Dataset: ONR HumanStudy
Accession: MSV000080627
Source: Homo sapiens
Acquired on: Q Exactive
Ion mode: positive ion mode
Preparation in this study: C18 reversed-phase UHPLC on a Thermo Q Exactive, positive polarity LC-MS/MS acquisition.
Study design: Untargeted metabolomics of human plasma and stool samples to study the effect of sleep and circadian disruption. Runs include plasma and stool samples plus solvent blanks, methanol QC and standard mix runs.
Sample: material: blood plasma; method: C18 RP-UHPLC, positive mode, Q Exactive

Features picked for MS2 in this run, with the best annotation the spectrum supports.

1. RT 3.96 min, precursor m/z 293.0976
57.0706	39
58.0658	37
86.0607	48	C4H8NO+
87.0447	42
95.0863	29
107.0862	35
109.1015	23
113.0607	47
114.0559	41	C5H8NO2+ (loss of C5H9NO6)
132.0657	613	C5H10NO3+ (loss of C5H7NO5)
160.0603	999	C6H10NO4+ (loss of C4H7NO4)
161.0660	108
171.0318	25
247.0948	26
Interpretation: Putatively EDTA (C10H16N2O8, [M+H]+): O=C(O)CN(CCN(CC(=O)O)CC(=O)O)CC(=O)O Isomers are not excluded.

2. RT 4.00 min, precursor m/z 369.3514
81.0700	632	C6H9+
83.0862	137	C6H11+
95.0855	601	C7H11+
107.0862	138	C8H11+
109.1013	672	C8H13+
121.1019	173	C9H13+
123.1184	387
124.0872	463
135.1169	509	C10H15+
147.1171	621	C11H15+
149.1343	260
161.1329	510	C12H17+
175.1488	160	C13H19+ (loss of C14H26)
369.3507	999	C27H45+ precursor
Interpretation: The ion is C27H45+. Confidence 1.00.

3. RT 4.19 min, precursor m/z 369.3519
69.0706	198	C5H9+
81.0700	489	C6H9+
83.0864	318	C6H11+
93.0706	225	C7H9+
95.0864	537	C7H11+
109.1012	474	C8H13+
123.1183	290
124.0873	430
135.1188	442
147.1170	978	C11H15+
149.1343	231
161.1346	685
175.1505	244
369.3520	999	C27H45+ precursor
Interpretation: The ion is C27H45+. Confidence 1.00.
Candidates, with the chance of each: Cholestan-3-One, CC(C)CCCC(C)C1CCC2C3CCC4CC(=O)CCC4(C)C3CCC12C as [M+H-H2O]+: 0.18 | 5-beta-cholestan-3-beta,6-beta-diol, CC(C)CCCC(C)C1CCC2C3CC(O)C4CC(O)CCC4(C)C3CCC12C as [M+H-2H2O]+: 0.07 | 5beta-cholestane-3alpha,7alpha-diol, CC(C)CCCC(C)C1CCC2C3C(O)CC4CC(O)CCC4(C)C3CCC12C as [M+H-2H2O]+: 0.06 | 5alpha-Hydroxycholesterol, CC(C)CCCC(C)C1CCC2C3CCC4(O)CC(O)CCC4(C)C3CCC12C as [M+H-2H2O]+: 0.06 | CC(C)CCCC(C)C1CCC2C3CCC4CC(O)CC(O)C4(C)C3CCC12C as [M+H-2H2O]+: 0.05 | not listed: 0.58

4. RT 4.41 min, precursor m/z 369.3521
81.0700	554	C6H9+
83.0864	277	C6H11+
85.0285	682
95.0855	559	C7H11+
109.1014	629	C8H13+
121.1027	309
123.1181	300
124.0869	497
135.1171	399	C10H15+
147.1170	919	C11H15+
149.1341	243
161.1324	778	C12H17+
175.1509	297
369.3512	999	C27H45+ precursor
Interpretation: The ion is C27H45+. Class: Steroids and steroid derivatives. Confidence 0.92.

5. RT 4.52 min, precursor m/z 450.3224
76.0401	246	C2H6NO2+
81.0706	96	C6H9+
95.0862	102	C7H11+
107.0862	154	C8H11+
121.1020	75	C9H13+
135.1185	75
158.0823	182	C7H12NO3+
161.1336	82	C12H17+
215.1815	69
321.2632	266	C17H37O5+ (loss of C9H7N)
339.2684	346	C24H35O+ (loss of C2H9NO4)
340.2763	70
414.3003	999	C26H40NO3+ (loss of 2 H2O)
415.3021	361
Interpretation: [M+H]+ of C26H43NO5: Glycoursodeoxycholic acid, CC(CCC(=O)NCC(=O)O)C1CCC2C3C(O)CC4CC(O)CCC4(C)C3CCC12C, or an isomer much like it. Class: Steroids and steroid derivatives. Confidence 0.94.
Candidates for C26H43NO5 [M+H]+, with the chance of each: glycodeoxycholic acid, CC(CCC(=O)NCC(=O)O)C1CCC2C3CCC4CC(O)CCC4(C)C3CC(O)C12C: 0.30 | Glycoursodeoxycholic acid, CC(CCC(=O)NCC(=O)O)C1CCC2C3C(O)CC4CC(O)CCC4(C)C3CCC12C: 0.11 | not listed: 0.59

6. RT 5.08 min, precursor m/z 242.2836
57.0703	415	C4H9+ (loss of C12H27N)
58.0736	25
69.0701	9
71.0857	310	C5H11+ (loss of C11H25N)
72.0890	23
83.0854	6
85.1012	205	C6H13+ (loss of C10H23N)
86.1044	18
95.0854	8
165.0701	9
242.2839	999	C16H36N+ precursor
Interpretation: The ion is C16H36N+. Confidence 1.00.

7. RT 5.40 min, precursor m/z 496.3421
60.0812	43	C3H10N+
71.0857	15
86.0964	150	C5H12N+
89.0597	20
95.0854	12
104.1069	717	C5H14NO+
105.1102	40
124.9998	55	C2H6O4P+
184.0733	999	C5H15NO4P+
185.0769	61
313.2722	12
478.3309	41	C24H49NO6P+ (loss of H2O)
479.3352	16
496.3389	111	C24H51NO7P+ precursor
Interpretation: Lipid: LPC 16:0 (C24H50NO7P, [M+H]+). Branching and the place of the chain on the backbone are not determined.

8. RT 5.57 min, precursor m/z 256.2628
57.0703	58	C4H9+ (loss of C12H25NO)
69.0706	18	C5H9+ (loss of C11H25NO)
71.0857	29	C5H11+ (loss of C11H23NO)
74.0602	23	C3H8NO+ (loss of C13H26)
81.0702	6	C6H9+ (loss of C10H25NO)
83.0860	8	C6H11+ (loss of C10H23NO)
85.1018	15	C6H13+ (loss of C10H21NO)
88.0756	101	C4H10NO+ (loss of C12H24)
95.0857	8	C7H11+ (loss of C9H23NO)
97.1020	17	C7H13+ (loss of C9H21NO)
102.0913	61	C5H12NO+ (loss of C11H22)
109.1020	6
116.1081	19	C6H14NO+ (loss of C10H20)
256.2628	999	C16H34NO+ precursor
Interpretation: Palmitamide, C16H33NO, [M+H]+, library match (level 2). SMILES CCCCCCCCCCCCCCCC(N)=O Chain isomers are possible.

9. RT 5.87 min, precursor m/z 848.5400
57.0705	35
71.0861	31
81.0708	75	C6H9+
85.1018	32
86.0964	481	C5H12N+
95.0862	81	C7H11+
109.1022	32
125.0008	52
146.9817	919	C2H5NaO4P+
184.0734	999
597.4855	133
598.4970	29
721.4910	80
780.5671	85
Interpretation: The ion is C45H80NNaO10P+. Another ion of the same compound would help confirm this. Confidence 0.91.

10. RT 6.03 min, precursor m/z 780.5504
57.0702	59	C4H9+
67.0544	55	C5H7+
71.0857	42	C5H11+
81.0699	87	C6H9+
86.0964	484	C5H12N+
95.0854	92	C7H11+
109.1011	49	C8H13+
124.9998	38
146.9817	999	C2H5NaO4P+
184.0733	811
575.5026	39
597.4839	143
598.4879	64
721.4781	51	C39H71NaO8P+ (loss of C3H9N)
Interpretation: Ion C42H80NNaO8P+, likely [M+Na]+ of C42H80NO8P; structure open. Class: Glycerophospholipids. Confidence 0.95.

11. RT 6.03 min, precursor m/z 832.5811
57.0703	24
60.0811	21
71.0731	18
71.0856	17
81.0699	22
86.0964	298	C5H12N+
95.0854	28
124.9998	53	C2H6O4P+
146.9817	334
184.0733	999	C5H15NO4P+
185.0768	26
649.5143	57
650.5177	35
651.5263	20
Interpretation: Ion C48H83NO8P+, likely [M+H]+ of C48H82NO8P; structure open. Confidence 0.96.

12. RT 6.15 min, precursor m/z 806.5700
60.0811	23
67.0544	17
71.0731	16
81.0699	24
86.0964	225	C5H12N+
95.0854	23
109.1012	11
124.9998	48	C2H6O4P+
146.9817	260
184.0733	999	C5H15NO4P+
185.0769	48
623.4990	23
624.5014	10
625.5150	21
Interpretation: [M+H]+ of PC 38:6, C46H80NO8P. Confidence 0.95.

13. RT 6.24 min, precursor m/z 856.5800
57.0706	70	C4H9+
67.0550	67	C5H7+
71.0736	35
71.0863	69	C5H11+
79.0549	36
81.0705	63	C6H9+
86.0964	621	C5H12N+
91.0550	72	C7H7+
93.0704	56	C7H9+
146.9817	999	C2H5NaO4P+
184.0732	276
673.5200	154
674.5347	104
675.5425	36
Interpretation: [M+Na]+ of PC 40:6, C48H84NO8P. Confidence 0.91.

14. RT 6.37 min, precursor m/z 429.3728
57.0703	188	C4H9+
71.0857	163	C5H11+
81.0706	66	C6H9+
85.1012	94	C6H13+
149.0960	116	C10H13O+
151.0756	88	C9H11O2+
163.1114	189	C11H15O+
165.0909	999	C10H13O2+
166.0942	117
167.0701	349
177.0907	136	C11H13O2+
191.1067	129	C12H15O2+
205.1223	118	C13H17O2+
429.3719	283	C29H49O2+ precursor
Interpretation: The ion is C29H49O2+. Confidence 0.98.
Candidates for C29H48O2 [M+H]+, with the chance of each: Cc1c(C)c2c(c(C)c1O)CCC(C)(C=CCC(C)CCCC(C)CCCC(C)C)O2: 0.26 | not listed: 0.74

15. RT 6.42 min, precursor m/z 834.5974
57.0706	11
60.0811	25
71.0730	11
81.0705	11
86.0964	207	C5H12N+
87.1005	11
95.0863	14
104.1068	12
124.9998	51	C2H6O4P+
146.9816	172
184.0733	999	C5H15NO4P+
185.0769	54
651.5311	18
652.6106	11
Interpretation: [M+H]+ of PC 40:6, C48H84NO8P. Confidence 0.98.

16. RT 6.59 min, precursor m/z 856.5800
57.0706	98	C4H9+
67.0546	62	C5H7+
71.0735	36
79.0548	37
81.0705	79	C6H9+
86.0964	646	C5H12N+
91.0547	38
93.0701	30
95.0863	78	C7H11+
109.1020	34
146.9818	999	C2H5NaO4P+
184.0732	297
673.5155	167
674.5303	111
Interpretation: [M+Na]+ of PC 40:6, C48H84NO8P. Confidence 0.92.

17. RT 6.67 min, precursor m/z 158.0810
56.0499	45	C3H6N+ (loss of C4H6O3)
64.9777	91
69.0701	27
72.0809	27
73.0286	999	C3H5O2+ (loss of C4H7NO)
74.0320	37
86.0600	251	C4H8NO+ (loss of C3H4O2)
86.0963	152	C5H12N+ (loss of C2O3)
90.9765	315
102.0549	58	C4H8NO2+ (loss of C3H4O)
102.0912	33
112.0755	48	C6H10NO+ (loss of CH2O2)
112.1120	260
158.0810	676	C7H12NO3+ precursor
Interpretation: The ion is C7H12NO3+. Confidence 0.97.

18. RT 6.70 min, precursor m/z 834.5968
60.0811	20
81.0700	11
86.0964	186	C5H12N+
87.1005	11
95.0855	12
124.9998	41	C2H6O4P+
146.9817	171
184.0733	999	C5H15NO4P+
185.0770	43
651.5302	21
Interpretation: [M+H]+ of PC 40:6, C48H84NO8P. Confidence 0.97.

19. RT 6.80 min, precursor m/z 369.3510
69.0701	213	C5H9+
81.0699	486	C6H9+
83.0856	278	C6H11+
95.0854	573	C7H11+
97.1011	208	C7H13+
109.1012	574	C8H13+
121.1012	258	C9H13+
123.1168	258	C9H15+
135.1169	568	C10H15+
147.1168	917	C11H15+
149.1325	273	C11H17+
161.1323	733	C12H17+
175.1482	303	C13H19+ (loss of C14H26)
369.3513	999	C27H45+ precursor
Interpretation: The ion is C27H45+. Confidence 1.00.

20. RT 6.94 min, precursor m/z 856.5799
57.0706	86	C4H9+
67.0549	96	C5H7+
71.0735	38
71.0863	76	C5H11+
79.0551	83	C6H7+
81.0705	86	C6H9+
86.0964	767	C5H12N+
91.0546	44	C7H7+
93.0703	78	C7H9+
95.0864	81	C7H11+
146.9817	999	C2H5NaO4P+
184.0731	276
673.5145	218
674.5322	93
Interpretation: [M+Na]+ of PC 40:6, C48H84NO8P. Confidence 0.92.

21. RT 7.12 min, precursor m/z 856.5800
57.0705	48	C4H9+
67.0549	44	C5H7+
71.0859	41	C5H11+
79.0545	31
81.0706	77	C6H9+
86.0964	632	C5H12N+
95.0861	72	C7H11+
105.0708	33
131.0867	33
146.9817	999	C2H5NaO4P+
184.0733	347
673.5113	154
674.5328	109
675.5422	31
Interpretation: [M+Na]+ of PC 40:6, C48H84NO8P. Confidence 0.91.

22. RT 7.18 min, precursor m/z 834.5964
57.0707	15
60.0811	25
71.0737	15
81.0707	18
86.0964	266	C5H12N+
87.0997	19
95.0855	19
124.9998	57	C2H6O4P+
146.9817	228
184.0506	34
184.0733	999	C5H15NO4P+
185.0770	42
650.5312	15
651.5312	28
Interpretation: [M+H]+ of PC 40:6, C48H84NO8P. Confidence 0.97.

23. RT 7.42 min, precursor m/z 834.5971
60.0811	17
67.0550	14
81.0698	16
86.0964	247	C5H12N+
87.0999	17
95.0854	16
124.9997	32
146.9818	250
184.0734	999	C5H15NO4P+
185.0770	46
650.5128	15
651.5262	40
652.6208	18
776.6002	14
Interpretation: [M+H]+ of PC 40:6, C48H84NO8P. Confidence 0.97.

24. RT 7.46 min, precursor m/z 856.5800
57.0705	37
67.0549	34
69.0709	37
71.0862	41	C5H11+
81.0702	45	C6H9+
86.0964	703	C5H12N+
91.0548	45	C7H7+
93.0706	33
95.0865	95	C7H11+
146.9817	999	C2H5NaO4P+
184.0760	331	C12H10NO+
673.5158	229
674.5330	122
675.5448	95
Interpretation: [M+Na]+ of PC 40:6, C48H84NO8P. Confidence 0.91.

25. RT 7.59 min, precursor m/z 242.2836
57.0703	105	C4H9+ (loss of C12H27N)
71.0857	95	C5H11+ (loss of C11H25N)
85.1013	62	C6H13+ (loss of C10H23N)
90.9769	16
106.9518	9
107.9667	83
133.8689	8
142.1589	77	C9H20N+ (loss of C7H16)
158.9657	12
161.0841	28
186.2243	31
202.1114	13
220.1217	16
242.2838	999	C16H36N+ precursor
Interpretation: The ion is C16H36N+. Confidence 0.99.

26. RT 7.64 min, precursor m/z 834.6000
57.0703	15
60.0811	23
67.0544	13
71.0731	21
81.0698	18
86.0964	275	C5H12N+
87.0996	18
95.0854	21
124.9998	53	C2H6O4P+
146.9817	265
184.0733	999	C5H15NO4P+
185.0768	42
651.5294	27
652.5939	24
Interpretation: [M+H]+ of PC 40:6, C48H84NO8P. Confidence 0.97.

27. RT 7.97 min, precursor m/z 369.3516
81.0699	424	C6H9+
95.0854	604	C7H11+
97.1019	219	C7H13+
109.1011	485	C8H13+
121.1023	238	C9H13+
123.1166	282	C9H15+
124.0869	534
133.1013	277	C10H13+
135.1169	425	C10H15+
147.1168	938	C11H15+
149.1328	301	C11H17+
161.1324	617	C12H17+
175.1478	308	C13H19+ (loss of C14H26)
369.3515	999	C27H45+ precursor
Interpretation: The ion is C27H45+. Class: Steroids and steroid derivatives. Confidence 1.00.

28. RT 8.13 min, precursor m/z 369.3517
57.0707	226	C4H9+
81.0699	372	C6H9+
83.0863	229	C6H11+
95.0854	561	C7H11+
97.1021	198	C7H13+
109.1012	475	C8H13+
121.1026	215
123.1181	209
135.1185	434
147.1167	784	C11H15+
149.1341	218
161.1324	607	C12H17+
175.1480	297	C13H19+ (loss of C14H26)
369.3513	999	C27H45+ precursor
Interpretation: The ion is C27H45+. Class: Steroids and steroid derivatives. Confidence 1.00.

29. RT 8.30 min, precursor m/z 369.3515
81.0698	345	C6H9+
83.0854	198	C6H11+
95.0855	414	C7H11+
97.1020	187	C7H13+
107.0863	178	C8H11+
109.1012	460	C8H13+
121.1024	174
123.1170	218	C9H15+
135.1167	417	C10H15+
147.1167	639	C11H15+
149.1324	215	C11H17+
161.1321	599	C12H17+
175.1484	233	C13H19+ (loss of C14H26)
369.3513	999	C27H45+ precursor
Interpretation: The ion is C27H45+. Confidence 1.00.

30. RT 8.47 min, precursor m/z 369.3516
57.0703	222	C4H9+
81.0698	419	C6H9+
83.0856	234	C6H11+
93.0699	203	C7H9+
95.0855	453	C7H11+
109.1012	513	C8H13+
121.1023	196	C9H13+
133.1016	200	C10H13+
135.1168	507	C10H15+
147.1168	954	C11H15+
149.1327	220	C11H17+
161.1323	707	C12H17+
175.1484	284	C13H19+ (loss of C14H26)
369.3512	999	C27H45+ precursor
Interpretation: The ion is C27H45+. Class: Steroids and steroid derivatives. Confidence 1.00.

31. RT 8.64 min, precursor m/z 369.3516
81.0699	344	C6H9+
83.0858	262	C6H11+
95.0854	482	C7H11+
105.0707	212	C8H9+
109.1011	566	C8H13+
121.1025	231
123.1168	262	C9H15+
133.1025	220
135.1185	503
147.1168	796	C11H15+
149.1325	276	C11H17+
161.1324	581	C12H17+
175.1503	251
369.3512	999	C27H45+ precursor
Interpretation: The ion is C27H45+. Class: Steroids and steroid derivatives. Confidence 1.00.

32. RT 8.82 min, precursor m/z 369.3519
81.0699	388	C6H9+
83.0855	268	C6H11+
95.0854	498	C7H11+
97.1013	236	C7H13+
109.1013	453	C8H13+
121.1026	207
123.1183	261
135.1170	535	C10H15+
147.1168	763	C11H15+
149.1325	265	C11H17+
161.1324	672	C12H17+
175.1507	230
215.1822	212
369.3515	999	C27H45+ precursor
Interpretation: The ion is C27H45+. Confidence 1.00.

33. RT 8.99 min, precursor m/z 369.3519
71.0863	187	C5H11+
81.0701	252	C6H9+
83.0857	303	C6H11+
95.0854	405	C7H11+
107.0868	185
109.1011	462	C8H13+
121.1027	197
123.1183	233
135.1185	414
147.1169	739	C11H15+
149.1346	190
161.1324	517	C12H17+
175.1483	224	C13H19+ (loss of C14H26)
369.3510	999	C27H45+ precursor
Interpretation: The ion is C27H45+. Confidence 1.00.
